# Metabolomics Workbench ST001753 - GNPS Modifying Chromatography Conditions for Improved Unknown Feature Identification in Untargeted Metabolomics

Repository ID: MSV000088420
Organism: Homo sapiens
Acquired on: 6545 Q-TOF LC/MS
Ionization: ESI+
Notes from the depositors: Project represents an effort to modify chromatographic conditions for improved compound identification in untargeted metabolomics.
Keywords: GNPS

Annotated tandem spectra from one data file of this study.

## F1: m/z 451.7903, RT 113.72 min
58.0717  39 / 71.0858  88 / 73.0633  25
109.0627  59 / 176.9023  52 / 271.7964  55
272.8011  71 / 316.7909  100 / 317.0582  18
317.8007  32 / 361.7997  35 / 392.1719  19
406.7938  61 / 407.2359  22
No confident match or formula.

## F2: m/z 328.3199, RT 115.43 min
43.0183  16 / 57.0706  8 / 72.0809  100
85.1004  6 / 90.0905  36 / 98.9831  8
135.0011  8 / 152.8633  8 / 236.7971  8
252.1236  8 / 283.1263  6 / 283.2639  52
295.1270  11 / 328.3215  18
C20H42NO2+; most likely C20H41NO2 as [M+H]+. No structure assigned. Estimated probability 0.94.
Candidates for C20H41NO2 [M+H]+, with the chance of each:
2-(dimethylamino)ethyl hexadecanoate, CCCCCCCCCCCCCCCC(=O)OCCN(C)C 15%
1-(dimethylamino)ethyl hexadecanoate, CCCCCCCCCCCCCCCC(=O)OC(C)N(C)C 7%
none of these 78%
Peak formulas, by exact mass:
m/z 43.0183 C2H3O+
m/z 57.0706 C4H9+
m/z 72.0809 C4H10N+
m/z 85.1004 C6H13+
m/z 90.0905 C4H12NO+
m/z 283.2639 C18H35O2+ loss of C2H7N
m/z 328.3215 precursor

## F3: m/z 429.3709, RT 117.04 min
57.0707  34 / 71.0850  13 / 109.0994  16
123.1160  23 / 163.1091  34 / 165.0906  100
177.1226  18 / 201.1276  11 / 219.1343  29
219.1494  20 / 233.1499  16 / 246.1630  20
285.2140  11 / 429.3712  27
Composition C29H49O2+; not identified further. Estimated probability 0.98.
Peak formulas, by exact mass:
m/z 57.0707 C4H9+
m/z 71.0850 C5H11+
m/z 123.1160 C9H15+
m/z 165.0906 C10H13O2+
m/z 201.1276 C14H17O+
m/z 429.3712 precursor

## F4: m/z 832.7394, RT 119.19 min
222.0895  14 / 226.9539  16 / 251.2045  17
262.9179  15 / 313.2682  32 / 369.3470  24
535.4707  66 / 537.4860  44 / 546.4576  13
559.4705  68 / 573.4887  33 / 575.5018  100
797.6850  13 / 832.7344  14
Lipid: TG 49:3 (C52H94O6, [M+NH4]+).
Peak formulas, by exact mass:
m/z 222.0895 C12H14O4+•
m/z 535.4707 C34H63O4+
m/z 537.4860 C34H65O4+
m/z 559.4705 C36H63O4+
m/z 573.4887 C37H65O4+
m/z 575.5018 C37H67O4+
m/z 832.7344 precursor

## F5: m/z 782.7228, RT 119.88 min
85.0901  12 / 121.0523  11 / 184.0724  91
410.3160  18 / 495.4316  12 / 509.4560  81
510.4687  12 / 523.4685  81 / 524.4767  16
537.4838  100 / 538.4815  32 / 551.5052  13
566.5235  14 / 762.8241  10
The ion is best explained as C48H96NO6+.
Peak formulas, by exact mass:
m/z 121.0523 C7H7NO+•
m/z 184.0724 C9H12O4+•
m/z 509.4560 C32H61O4+
m/z 538.4815 C33H64NO4+
m/z 551.5052 C35H67O4+

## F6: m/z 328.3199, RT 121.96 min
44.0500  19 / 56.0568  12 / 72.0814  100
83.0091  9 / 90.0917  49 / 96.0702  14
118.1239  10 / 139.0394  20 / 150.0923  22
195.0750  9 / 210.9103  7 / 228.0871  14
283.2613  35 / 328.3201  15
Composition C20H42NO2+; not identified further. Estimated probability 0.98.
Candidates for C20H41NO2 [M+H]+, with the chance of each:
N-(4-hydroxybutyl)hexadecanamide, CCCCCCCCCCCCCCCC(=O)NCCCCO 13%
none of these 87%
Peak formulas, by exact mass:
m/z 44.0500 C2H6N+
m/z 72.0814 C4H10N+
m/z 90.0917 C4H12NO+
m/z 283.2613 C18H35O2+ loss of C2H7N
m/z 328.3201 precursor

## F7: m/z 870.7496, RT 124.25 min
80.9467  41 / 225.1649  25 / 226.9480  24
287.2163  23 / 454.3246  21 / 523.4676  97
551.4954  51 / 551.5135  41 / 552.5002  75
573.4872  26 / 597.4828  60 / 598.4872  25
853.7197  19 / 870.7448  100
Level 4: C55H100NO6+.
Peak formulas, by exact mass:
m/z 454.3246 C33H42O+•
m/z 552.5002 C34H66NO4+
m/z 573.4872 C37H65O4+
m/z 870.7448 precursor

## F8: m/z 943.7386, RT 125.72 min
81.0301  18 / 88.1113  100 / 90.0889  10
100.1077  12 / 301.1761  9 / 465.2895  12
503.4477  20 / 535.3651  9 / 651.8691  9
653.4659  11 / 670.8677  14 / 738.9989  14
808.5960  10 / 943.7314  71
Not annotated.

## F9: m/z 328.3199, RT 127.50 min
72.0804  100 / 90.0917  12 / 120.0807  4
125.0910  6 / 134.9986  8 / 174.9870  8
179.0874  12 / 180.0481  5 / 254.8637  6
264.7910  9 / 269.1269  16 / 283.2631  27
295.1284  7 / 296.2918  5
Composition C20H42NO2+; not identified further. Estimated probability 0.95.
Peak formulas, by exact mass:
m/z 72.0804 C4H10N+
m/z 90.0917 C4H12NO+
m/z 283.2631 C18H35O2+ loss of C2H7N

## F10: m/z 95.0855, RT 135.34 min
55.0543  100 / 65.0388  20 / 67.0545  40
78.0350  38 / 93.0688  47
Composition C7H11+; not identified further. Estimated probability 0.92.
Peak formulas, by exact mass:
m/z 55.0543 C4H7+ loss of C3H4
m/z 65.0388 C5H5+ loss of C2H6
m/z 67.0545 C5H7+ loss of C2H4

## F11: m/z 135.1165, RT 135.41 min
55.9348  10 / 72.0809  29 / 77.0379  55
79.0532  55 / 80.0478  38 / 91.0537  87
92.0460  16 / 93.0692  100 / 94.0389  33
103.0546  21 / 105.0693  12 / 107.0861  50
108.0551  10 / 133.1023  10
Composition C10H15+; not identified further. Estimated probability 1.00.
Peak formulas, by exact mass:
m/z 77.0379 C6H5+ loss of C4H10
m/z 79.0532 C6H7+ loss of C4H8
m/z 91.0537 C7H7+ loss of C3H8
m/z 93.0692 C7H9+ loss of C3H6
m/z 105.0693 C8H9+ loss of C2H6
m/z 107.0861 C8H11+ loss of C2H4

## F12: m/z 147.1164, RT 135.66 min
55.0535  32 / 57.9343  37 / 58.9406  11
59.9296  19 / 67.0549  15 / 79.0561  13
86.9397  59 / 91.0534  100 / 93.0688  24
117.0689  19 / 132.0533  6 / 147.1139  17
Composition C11H15+; not identified further. Estimated probability 0.95.
Peak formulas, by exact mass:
m/z 55.0535 C4H7+ loss of C7H8
m/z 67.0549 C5H7+ loss of C6H8
m/z 91.0534 C7H7+ loss of C4H8
m/z 93.0688 C7H9+ loss of C4H6
m/z 117.0689 C9H9+ loss of C2H6

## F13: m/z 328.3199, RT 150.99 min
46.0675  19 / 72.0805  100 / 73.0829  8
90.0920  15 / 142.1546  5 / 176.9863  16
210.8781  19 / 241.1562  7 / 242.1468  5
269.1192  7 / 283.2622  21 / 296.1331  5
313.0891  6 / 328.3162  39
Composition C20H42NO2+; not identified further. Estimated probability 0.90.
Candidates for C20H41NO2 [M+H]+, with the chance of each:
2-(dimethylamino)ethyl hexadecanoate, CCCCCCCCCCCCCCCC(=O)OCCN(C)C 17%
N,N-Dimethylsphingosine, CCCCCCCCCCCCCC=CC(O)C(CO)N(C)C 3%
none of these 80%
Peak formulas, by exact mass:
m/z 72.0805 C4H10N+
m/z 90.0920 C4H12NO+
m/z 283.2622 C18H35O2+ loss of C2H7N

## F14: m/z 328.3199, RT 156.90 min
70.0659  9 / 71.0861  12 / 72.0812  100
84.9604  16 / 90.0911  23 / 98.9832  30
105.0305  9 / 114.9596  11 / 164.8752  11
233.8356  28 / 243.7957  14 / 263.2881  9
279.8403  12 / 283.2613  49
Composition C20H42NO2+; not identified further. Estimated probability 0.99.
Peak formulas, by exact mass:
m/z 70.0659 C4H8N+
m/z 71.0861 C5H11+
m/z 72.0812 C4H10N+
m/z 90.0911 C4H12NO+
m/z 283.2613 C18H35O2+ loss of C2H7N

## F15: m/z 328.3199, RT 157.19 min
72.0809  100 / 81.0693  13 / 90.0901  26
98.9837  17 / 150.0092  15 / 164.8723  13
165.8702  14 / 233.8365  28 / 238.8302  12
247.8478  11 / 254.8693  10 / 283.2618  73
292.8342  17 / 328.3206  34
Composition C20H42NO2+; not identified further. Estimated probability 0.95.
Peak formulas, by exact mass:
m/z 72.0809 C4H10N+
m/z 81.0693 C6H9+
m/z 283.2618 C18H35O2+ loss of C2H7N
m/z 328.3206 precursor

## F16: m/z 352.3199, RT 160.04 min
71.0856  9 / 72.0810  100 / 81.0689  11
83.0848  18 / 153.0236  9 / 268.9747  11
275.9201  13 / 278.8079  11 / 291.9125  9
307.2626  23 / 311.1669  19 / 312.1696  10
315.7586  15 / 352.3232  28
Composition C22H42NO2+; not identified further. Estimated probability 0.92.
Peak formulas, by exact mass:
m/z 71.0856 C5H11+
m/z 72.0810 C4H10N+
m/z 81.0689 C6H9+
m/z 83.0848 C6H11+
m/z 307.2626 C20H35O2+ loss of C2H7N
m/z 352.3232 precursor

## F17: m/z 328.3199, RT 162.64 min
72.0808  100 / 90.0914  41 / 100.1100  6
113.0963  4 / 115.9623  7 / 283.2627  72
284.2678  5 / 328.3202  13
C20H42NO2+; most likely C20H41NO2 as [M+H]+. No structure assigned. Estimated probability 0.94.
Candidates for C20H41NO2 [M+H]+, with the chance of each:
2-(dimethylamino)ethyl hexadecanoate, CCCCCCCCCCCCCCCC(=O)OCCN(C)C 16%
1-(dimethylamino)ethyl hexadecanoate, CCCCCCCCCCCCCCCC(=O)OC(C)N(C)C 9%
none of these 75%
Peak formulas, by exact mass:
m/z 72.0808 C4H10N+
m/z 90.0914 C4H12NO+
m/z 113.0963 C7H13O+
m/z 283.2627 C18H35O2+ loss of C2H7N
m/z 328.3202 precursor

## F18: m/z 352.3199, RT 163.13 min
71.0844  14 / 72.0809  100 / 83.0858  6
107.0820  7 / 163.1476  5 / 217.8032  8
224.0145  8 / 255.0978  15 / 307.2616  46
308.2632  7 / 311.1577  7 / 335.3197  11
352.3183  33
Composition C22H42NO2+; not identified further. Estimated probability 0.93.
Peak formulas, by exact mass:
m/z 72.0809 C4H10N+
m/z 83.0858 C6H11+
m/z 163.1476 C12H19+
m/z 307.2616 C20H35O2+ loss of C2H7N
m/z 352.3183 precursor

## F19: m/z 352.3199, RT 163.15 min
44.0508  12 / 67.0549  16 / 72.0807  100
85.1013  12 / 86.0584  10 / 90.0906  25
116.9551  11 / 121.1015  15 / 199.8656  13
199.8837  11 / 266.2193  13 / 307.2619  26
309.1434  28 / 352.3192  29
Composition C22H42NO2+; not identified further. Estimated probability 0.99.
Peak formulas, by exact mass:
m/z 67.0549 C5H7+
m/z 72.0807 C4H10N+
m/z 85.1013 C6H13+
m/z 90.0906 C4H12NO+
m/z 121.1015 C9H13+
m/z 307.2619 C20H35O2+ loss of C2H7N
m/z 352.3192 precursor

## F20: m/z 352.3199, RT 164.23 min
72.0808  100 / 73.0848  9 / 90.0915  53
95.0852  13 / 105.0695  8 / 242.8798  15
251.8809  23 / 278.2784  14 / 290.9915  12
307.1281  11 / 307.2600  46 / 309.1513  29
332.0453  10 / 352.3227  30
Composition C22H42NO2+; not identified further. Estimated probability 0.97.
Peak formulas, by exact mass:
m/z 72.0808 C4H10N+
m/z 90.0915 C4H12NO+
m/z 95.0852 C7H11+
m/z 105.0695 C8H9+
m/z 352.3227 precursor

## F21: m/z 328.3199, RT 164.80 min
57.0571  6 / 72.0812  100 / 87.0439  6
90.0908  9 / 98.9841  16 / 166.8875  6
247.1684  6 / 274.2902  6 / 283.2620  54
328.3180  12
C20H42NO2+; most likely C20H41NO2 as [M+H]+. No structure assigned. Estimated probability 0.93.
Candidates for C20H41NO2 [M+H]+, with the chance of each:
2-(dimethylamino)ethyl hexadecanoate, CCCCCCCCCCCCCCCC(=O)OCCN(C)C 16%
1-(dimethylamino)ethyl hexadecanoate, CCCCCCCCCCCCCCCC(=O)OC(C)N(C)C 9%
none of these 75%
Peak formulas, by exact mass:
m/z 72.0812 C4H10N+
m/z 87.0439 C4H7O2+
m/z 90.0908 C4H12NO+
m/z 283.2620 C18H35O2+ loss of C2H7N
m/z 328.3180 precursor

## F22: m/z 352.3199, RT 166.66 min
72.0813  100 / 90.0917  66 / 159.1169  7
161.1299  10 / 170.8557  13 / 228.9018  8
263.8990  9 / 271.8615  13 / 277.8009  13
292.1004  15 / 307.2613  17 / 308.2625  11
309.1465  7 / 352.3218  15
Composition C22H42NO2+; not identified further. Estimated probability 0.95.
Peak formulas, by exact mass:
m/z 72.0813 C4H10N+
m/z 90.0917 C4H12NO+
m/z 159.1169 C12H15+
m/z 307.2613 C20H35O2+ loss of C2H7N
m/z 352.3218 precursor
